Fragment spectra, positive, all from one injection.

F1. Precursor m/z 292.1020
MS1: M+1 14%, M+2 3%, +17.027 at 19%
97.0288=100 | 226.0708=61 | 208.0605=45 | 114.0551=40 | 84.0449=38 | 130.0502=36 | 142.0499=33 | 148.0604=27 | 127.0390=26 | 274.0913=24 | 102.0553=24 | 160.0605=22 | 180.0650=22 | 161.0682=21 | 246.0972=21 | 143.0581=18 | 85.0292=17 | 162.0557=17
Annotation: Ion formula C11H18NO8+; adduct and structure open. Likely class: Carboxylic acids and derivatives. Elutes at 8.4 min. Collision energy 35.
Peak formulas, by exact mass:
- 84.0449: C4H6NO+
- 85.0292: C4H5O2+
- 97.0288: C5H5O2+
- 102.0553: C4H8NO2+
- 114.0551: C5H8NO2+
- 127.0390: C6H7O3+
- 130.0502: C5H8NO3+
- 142.0499: C6H8NO3+
- 148.0604: C5H10NO4+
- 160.0605: C6H10NO4+
- 162.0557: C9H8NO2+
- 180.0650: C9H10NO3+
- 208.0605: C10H10NO4+ loss of CH8O4
- 226.0708: C10H12NO5+ loss of CH6O3
- 246.0972: C10H16NO6+ loss of CH2O2
- 274.0913: C11H16NO7+ loss of H2O

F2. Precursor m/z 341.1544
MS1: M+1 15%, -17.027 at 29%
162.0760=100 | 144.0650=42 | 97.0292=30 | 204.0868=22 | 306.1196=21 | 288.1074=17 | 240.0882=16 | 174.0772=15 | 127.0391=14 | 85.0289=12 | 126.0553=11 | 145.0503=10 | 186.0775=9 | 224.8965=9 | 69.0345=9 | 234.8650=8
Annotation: Ion formula C12H25N2O9+; adduct and structure open. Likely class: Organooxygen compounds. Elutes at 9.2 min. Collision energy 35.
Chance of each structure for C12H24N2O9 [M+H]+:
- Glycan Chitobiose, NC1C(OC2C(CO)OC(O)C(N)C2O)OC(CO)C(O)C1O 30%
- beta-GlcpN-(1->3)-GlcpN, NC1C(OC2C(N)C(O)OC(CO)C2O)OC(CO)C(O)C1O 12%
- 3,3'-neotrehalosadiamine, NC1C(O)C(CO)OC(OC2OC(CO)C(O)C(N)C2O)C1O 7%
- none of these 51%
Peak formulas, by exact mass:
- 69.0345: C4H5O+
- 85.0289: C4H5O2+
- 97.0292: C5H5O2+
- 126.0553: C6H8NO2+
- 127.0391: C6H7O3+
- 144.0650: C6H10NO3+
- 145.0503: C6H9O4+
- 162.0760: C6H12NO4+
- 174.0772: C7H12NO4+
- 186.0775: C8H12NO4+
- 204.0868: C8H14NO5+
- 240.0882: C11H14NO5+
- 288.1074: C12H18NO7+ loss of 2 H2O + NH3
- 306.1196: C12H20NO8+ loss of H2O + NH3

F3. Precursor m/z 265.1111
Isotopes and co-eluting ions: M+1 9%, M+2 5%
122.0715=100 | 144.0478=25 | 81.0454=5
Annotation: Ion formula C12H17N4OS+; adduct and structure open. Likely class: Diazines. Elutes at 9.2 min. Collision energy 35.
Peak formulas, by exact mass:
- 81.0454: C4H5N2+
- 122.0715: C6H8N3+
- 144.0478: C6H10NOS+

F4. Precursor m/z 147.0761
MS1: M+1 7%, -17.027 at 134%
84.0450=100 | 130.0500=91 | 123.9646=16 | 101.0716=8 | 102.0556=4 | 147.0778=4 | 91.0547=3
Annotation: Glutamine, C5H10N2O3, [M+H]+, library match (level 2). SMILES NC(=O)CCC(N)C(=O)O. Compound class: Organic acids and derivatives / Carboxylic acids and derivatives. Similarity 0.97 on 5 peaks. Elutes at 9.1 min. Collision energy 35.
Peak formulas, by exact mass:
- 84.0450: C4H6NO+ loss of CH5NO2
- 101.0716: C4H9N2O+ loss of CH2O2
- 102.0556: C4H8NO2+ loss of CH3NO
- 130.0500: C5H8NO3+ loss of NH3
- 147.0778: precursor

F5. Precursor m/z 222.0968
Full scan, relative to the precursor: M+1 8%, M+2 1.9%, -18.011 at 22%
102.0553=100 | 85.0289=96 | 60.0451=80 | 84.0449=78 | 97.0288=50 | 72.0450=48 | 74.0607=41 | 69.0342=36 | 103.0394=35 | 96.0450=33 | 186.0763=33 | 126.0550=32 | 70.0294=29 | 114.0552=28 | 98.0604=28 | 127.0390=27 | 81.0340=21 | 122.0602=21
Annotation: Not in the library, but it fragments like 2-amino-3,4,5,6-tetrahydroxyhexanal (NC(C=O)C(O)C(O)C(O)CO) offset by +42.0106 = +C2H2O. Formula C8H15NO6, [M+H]+. Treat the relationship as a lead only. Elutes at 8.5 min. Collision energy 35.
Peak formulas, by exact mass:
- 60.0451: C2H6NO+
- 69.0342: C4H5O+
- 70.0294: C3H4NO+
- 72.0450: C3H6NO+
- 81.0340: C5H5O+
- 84.0449: C4H6NO+
- 85.0289: C4H5O2+
- 96.0450: C5H6NO+
- 97.0288: C5H5O2+
- 98.0604: C5H8NO+
- 102.0553: C4H8NO2+
- 103.0394: C4H7O3+
- 114.0552: C5H8NO2+
- 122.0602: C7H8NO+
- 126.0550: C6H8NO2+ loss of C2H8O4
- 127.0390: C6H7O3+ loss of C2H9NO3
- 186.0763: C8H12NO4+ loss of 2 H2O

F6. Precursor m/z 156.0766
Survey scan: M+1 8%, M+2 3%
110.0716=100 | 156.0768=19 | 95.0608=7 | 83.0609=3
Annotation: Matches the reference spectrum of histidine. Formula C6H9N3O2, ion [M+H]+, structure NC(Cc1c[nH]cn1)C(=O)O. (Organic acids and derivatives > Carboxylic acids and derivatives). Elutes at 8.3 min. Collision energy 35.
Peak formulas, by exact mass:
- 83.0609: C4H7N2+ (piece *Cc1c[nH]cn1)
- 95.0608: C5H7N2+ loss of CH3NO2
- 110.0716: C5H8N3+ histidine immonium
- 156.0768: precursor

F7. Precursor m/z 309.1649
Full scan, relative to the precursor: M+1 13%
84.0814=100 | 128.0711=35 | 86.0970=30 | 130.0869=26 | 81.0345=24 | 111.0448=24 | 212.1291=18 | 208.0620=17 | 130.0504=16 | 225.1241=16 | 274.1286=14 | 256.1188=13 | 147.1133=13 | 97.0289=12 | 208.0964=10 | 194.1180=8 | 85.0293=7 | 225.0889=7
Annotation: C12H25N2O7+; most likely C12H24N2O7 as [M+H]+. No structure assigned. Likely class: Carboxylic acids and derivatives. Elutes at 9.6 min. Collision energy 35.
Chance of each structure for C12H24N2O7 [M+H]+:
- fructosyl-lysine, NC(CCCCNCC(=O)C(O)C(O)C(O)CO)C(=O)O 50%
- NC(CCCCNC(C=O)C(O)C(O)C(O)CO)C(=O)O 9%
- NC(CCCCNC1OC(CO)C(O)C(O)C1O)C(=O)O 7%
- NC(CCCCNC1(CO)OC(CO)C(O)C1O)C(=O)O 3%
- Glucoselysine, NC(CCCCNC1C(O)OC(CO)C(O)C1O)C(=O)O 3%
- none of these 28%
Peak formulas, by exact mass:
- 81.0345: C5H5O+
- 84.0814: C5H10N+
- 85.0293: C4H5O2+
- 86.0970: C5H12N+
- 97.0289: C5H5O2+
- 111.0448: C6H7O2+
- 128.0711: C6H10NO2+
- 130.0504: C5H8NO3+
- 130.0869: C6H12NO2+
- 147.1133: C6H15N2O2+
- 194.1180: C11H16NO2+
- 208.0964: C11H14NO3+
- 212.1291: C11H18NO3+ loss of CH7NO4
- 225.0889: C10H13N2O4+ loss of C2H12O3
- 225.1241: C11H17N2O3+ loss of CH8O4
- 256.1188: C12H18NO5+ loss of 2 H2O + NH3
- 274.1286: C12H20NO6+ loss of H2O + NH3

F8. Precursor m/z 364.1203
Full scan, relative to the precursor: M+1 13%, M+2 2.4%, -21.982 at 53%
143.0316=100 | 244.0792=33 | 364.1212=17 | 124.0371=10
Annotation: C12H23NNaO10+; most likely C12H23NO10 as [M+Na]+. No structure assigned. Elutes at 8.3 min. Collision energy 35.
Peak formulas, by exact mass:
- 124.0371: C4H7NNaO2+
- 143.0316: C4H8NaO4+
- 244.0792: C8H15NNaO6+
- 364.1212: precursor

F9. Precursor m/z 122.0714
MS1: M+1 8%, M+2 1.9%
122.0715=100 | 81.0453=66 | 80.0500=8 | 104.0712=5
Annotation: Ion formula C6H8N3+; adduct and structure open. Elutes at 9.7 min. Collision energy 35.
Peak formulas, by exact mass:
- 80.0500: C5H6N+ loss of CH2N2
- 81.0453: C4H5N2+ loss of C2H3N
- 122.0715: precursor

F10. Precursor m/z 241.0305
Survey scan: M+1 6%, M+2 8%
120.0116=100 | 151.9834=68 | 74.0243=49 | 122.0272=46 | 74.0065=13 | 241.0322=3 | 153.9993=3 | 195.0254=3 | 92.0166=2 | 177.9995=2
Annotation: C6H12N2O4S2, seen as [M+H]+. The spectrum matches Cystine, NC(CSSCC(N)C(=O)O)C(=O)O (MSI level 2). (Carboxylic acids and derivatives). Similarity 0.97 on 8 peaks. Elutes at 8.5 min. Collision energy 35.
Peak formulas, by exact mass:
- 74.0065: C2H4NS+
- 74.0243: C2H4NO2+
- 92.0166: C2H6NOS+
- 120.0116: C3H6NO2S+
- 122.0272: C3H8NO2S+
- 151.9834: C3H6NO2S2+ loss of C3H7NO2
- 153.9993: C3H8NO2S2+ loss of C3H5NO2
- 177.9995: C5H8NO2S2+ loss of CH5NO2
- 241.0322: precursor

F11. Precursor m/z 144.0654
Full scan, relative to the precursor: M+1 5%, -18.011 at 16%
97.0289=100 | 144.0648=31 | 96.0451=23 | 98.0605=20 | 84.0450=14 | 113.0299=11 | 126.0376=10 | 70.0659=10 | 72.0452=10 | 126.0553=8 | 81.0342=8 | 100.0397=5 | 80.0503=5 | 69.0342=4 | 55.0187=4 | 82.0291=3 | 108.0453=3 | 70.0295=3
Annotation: Ion formula C6H10NO3+; adduct and structure open. Elutes at 9.6 min. Collision energy 35.
Peak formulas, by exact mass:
- 69.0342: C4H5O+ loss of C2H5NO2
- 70.0659: C4H8N+ loss of C2H2O3
- 72.0452: C3H6NO+ loss of C3H4O2
- 80.0503: C5H6N+ loss of CH2O2 + H2O
- 81.0342: C5H5O+ loss of CH5NO2
- 84.0450: C4H6NO+ loss of C2H4O2
- 96.0451: C5H6NO+ loss of CH4O2
- 97.0289: C5H5O2+ loss of CH5NO
- 98.0605: C5H8NO+ loss of CH2O2
- 100.0397: C4H6NO2+ loss of C2H4O
- 126.0553: C6H8NO2+ loss of H2O
- 144.0648: precursor

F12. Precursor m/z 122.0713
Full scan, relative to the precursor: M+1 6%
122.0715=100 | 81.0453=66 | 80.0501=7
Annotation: Ion formula C6H8N3+; adduct and structure open. Elutes at 9.3 min. Collision energy 35.
Peak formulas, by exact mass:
- 80.0501: C5H6N+ loss of CH2N2
- 81.0453: C4H5N2+ loss of C2H3N
- 122.0715: precursor

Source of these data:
Species: Homo sapiens
Mass spectrometer: Thermo Q Exactive Orbitrap
Preparation in this study: Cells rinsed in ice-cold ammonium acetate, extracted with 80% methanol, dried, resuspended in water/acetonitrile; ZIC-pHILIC HILIC column, Q-Exactive, polarity switching, MS1 resolution 70,000.
Material: primary NK cells from blood
Time: day 3
Treatment: IL-2 and IL-15 stimulation
Project: Primary human and mouse NK cell metabolomics
Repository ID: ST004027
